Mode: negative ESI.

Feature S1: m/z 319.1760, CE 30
- Large, above 20% of base peak: 59.014 [C2H3O2-] 87.009 [C3H3O3-]
- Small, below 20%: 190.056 297.983
Ion formula C15H27O7-; adduct and structure open. (p = 0.92). tR 277 s.

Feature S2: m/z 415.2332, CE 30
- Large, above 20% of base peak: 59.014 [C2H3O2-] 87.009 [C3H3O3-]
- Small, below 20%: 57.035 [C3H5O-] 81.087 97.066 [C6H9O-] 99.045 [C5H7O2-] 128.945 143.071 [C7H11O3-] 160.893 203.817 415.234 [precursor]
Ion formula C21H35O8-; adduct and structure open. (p = 0.98). tR 294 s.

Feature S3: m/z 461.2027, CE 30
- Large, above 20% of base peak: 57.034 [C3H5O-] 59.014 [C2H3O2-] 99.045 [C5H7O2-] 113.061 [C6H9O2-]
- Small, below 20%: 81.939 113.106 168.845
Ion formula C21H33O11-; adduct and structure open. (p = 0.99). tR 277 s.

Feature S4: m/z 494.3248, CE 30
- Large, above 20% of base peak: 297.280 [C19H37O2-]
- Small, below 20%: 59.014 [C2H3O2-] 61.988 196.038 [C5H11NO5P-] 214.050 297.322 298.285 370.015 435.152 494.326 [precursor]
Level 3: LPE 19:0 | C24H50NO7P | [M-H]-. tR 275 s.

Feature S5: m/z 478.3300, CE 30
- Large, above 20% of base peak: 478.331 [precursor]
- Small, below 20%: 59.014 [C2H3O2-] 59.917 61.988 88.015 93.989 113.060 [C6H9O2-] 140.012 [C2H7NO4P-] 196.038 [C5H11NO5P-] 281.288 305.129
Ion formula C24H49NO6P-; adduct and structure open. (p = 0.99). tR 303 s.

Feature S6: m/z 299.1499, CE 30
- Large, above 20% of base peak: 57.035 [C3H5O-] 59.014 [C2H3O2-] 87.009 [C3H3O3-] 217.003 299.150 [precursor]
Ion formula C15H23O6-; adduct and structure open. Another ion of the same compound would help confirm this. (p = 0.94). tR 291 s.

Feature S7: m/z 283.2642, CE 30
- Large, above 20% of base peak: 283.264 [precursor]
- Small, below 20%: 57.035 [C3H5O-] 59.014 [C2H3O2-] 81.035 [C5H5O-] 83.050 [C5H7O-] 97.066 [C6H9O-] 99.045 [C5H7O2-] 113.061 [C6H9O2-] 127.040 201.025 239.165 239.201 [C15H27O2- loss of C3H8] 265.178
Likely formula C18H36O2 ([M-H]-, ion C18H35O2-). Class: Fatty Acyls. (p = 0.92). tR 260 s.

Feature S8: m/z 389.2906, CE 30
- Large, above 20% of base peak: 59.014 [C2H3O2-]
Ion formula C21H41O6-; adduct and structure open. (p = 0.97). tR 254 s.

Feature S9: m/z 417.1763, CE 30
- Large, above 20% of base peak: 59.014 [C2H3O2-]
- Small, below 20%: 57.035 [C3H5O-] 137.832 229.838 272.854
Ion formula C19H29O10-; adduct and structure open. (p = 0.98). tR 283 s.

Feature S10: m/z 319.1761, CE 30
- Large, above 20% of base peak: 59.014 [C2H3O2-] 87.009 [C3H3O3-]
- Small, below 20%: 74.926 95.051
Ion formula C15H27O7-; adduct and structure open. (p = 0.91). tR 300 s.

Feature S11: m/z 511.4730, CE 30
- Large, above 20% of base peak: 255.233 [C16H31O2-]
- Small, below 20%: 61.988 256.236
Ion formula C32H63O4-; adduct and structure open. (p = 0.99). tR 291 s.

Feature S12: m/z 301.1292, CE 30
- Large, above 20% of base peak: 59.014 [C2H3O2-] 87.009 [C3H3O3-] 255.236 301.129 [precursor]
- Small, below 20%: 113.062
Ion formula C14H21O7-; adduct and structure open. (p = 0.91). tR 289 s.

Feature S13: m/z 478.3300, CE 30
- Large, above 20% of base peak: 478.330 [precursor]
- Small, below 20%: 59.014 [C2H3O2-] 61.988 78.959 [O3P-] 140.012 [C2H7NO4P-] 175.031 281.250 417.278 [C22H42O5P- loss of C2H7NO]
Ion formula C24H49NO6P-; adduct and structure open. Class: Glycerophospholipids. (p = 0.98). tR 258 s.

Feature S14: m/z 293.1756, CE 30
- Large, above 20% of base peak: 59.014 [C2H3O2-] 193.160 [C13H21O-] 246.760 293.179 [precursor]
Ion formula C17H25O4-; adduct and structure open. (p = 0.98). tR 259 s.

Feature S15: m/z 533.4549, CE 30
- Large, above 20% of base peak: 255.233 [C16H31O2-] 533.458 [precursor]
- Small, below 20%: 59.014 [C2H3O2-] 61.988 73.014 97.066 [C6H9O-] 100.933 100.992 158.977 234.293 255.265 256.236
Ion formula C32H62NaO4-; adduct and structure open. Another ion of the same compound would help confirm this. (p = 0.97). tR 292 s.

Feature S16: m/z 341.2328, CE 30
- Large, above 20% of base peak: 59.014 [C2H3O2-] 78.879 83.050 [C5H7O-] 127.040 [C6H7O3-] 259.120 341.235 [precursor]
Ion formula C19H33O5-; adduct and structure open. (p = 0.91). tR 271 s.

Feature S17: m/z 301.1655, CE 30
- Large, above 20% of base peak: 59.014 [C2H3O2-] 97.066 [C6H9O-] 301.167 [precursor]
- Small, below 20%: 69.035 [C4H5O-] 129.056 [C6H9O3-] 182.919
Ion formula C15H25O6-; adduct and structure open. (p = 0.94). tR 260 s.

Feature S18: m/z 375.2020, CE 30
- Large, above 20% of base peak: 59.014 [C2H3O2-] 87.009 [C3H3O3-] 279.233 291.092
- Small, below 20%: 73.025 96.120 97.031 143.072 [C7H11O3-]
Ion formula C18H31O8-; adduct and structure open. Another ion of the same compound would help confirm this. (p = 0.95). tR 254 s.

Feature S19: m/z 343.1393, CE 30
- Large, above 20% of base peak: 57.035 [C3H5O-] 59.014 [C2H3O2-] 87.009 [C3H3O3-] 113.061 [C6H9O2-] 343.141 [precursor]
- Small, below 20%: 125.928
Ion formula C16H23O8-; adduct and structure open. (p = 0.98). tR 292 s.

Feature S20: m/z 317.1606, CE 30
- Large, above 20% of base peak: 57.035 [C3H5O-] 59.014 [C2H3O2-] 87.009 [C3H3O3-] 99.045 [C5H7O2-] 113.060 [C6H9O2-] 317.161 [precursor]
- Small, below 20%: 87.045 [C4H7O2-] 111.104 143.072 [C7H11O3-] 216.200 256.239 257.142
Ion formula C15H25O7-; adduct and structure open. (p = 0.92). tR 290 s.

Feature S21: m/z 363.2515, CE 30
- Large, above 20% of base peak: 281.249 [C18H33O2- loss of C2H3NaO2]
- Small, below 20%: 59.014 [C2H3O2-] 282.253 363.251 [precursor]
Ion formula C20H36NaO4-; adduct and structure open. Another ion of the same compound would help confirm this. (p = 0.93). tR 297 s.

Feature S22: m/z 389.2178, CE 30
- Large, above 20% of base peak: 59.014 [C2H3O2-]
- Small, below 20%: 87.009 329.162
Ion formula C19H33O8-; adduct and structure open. (p = 0.92). tR 253 s.

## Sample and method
Species: Caenorhabditis elegans
Acquired on: Thermo Orbitrap ID-X Tribrid
Preparation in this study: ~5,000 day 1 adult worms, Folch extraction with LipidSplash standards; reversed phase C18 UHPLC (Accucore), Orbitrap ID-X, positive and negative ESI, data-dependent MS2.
Sample: time: day 1 adult; genotype: osm-8(dr170) mutant; material: whole worms (day 1 adults); medium: NGM plates with OP50, 51 mM NaCl; method: negative mode lipidomics, C18
Study: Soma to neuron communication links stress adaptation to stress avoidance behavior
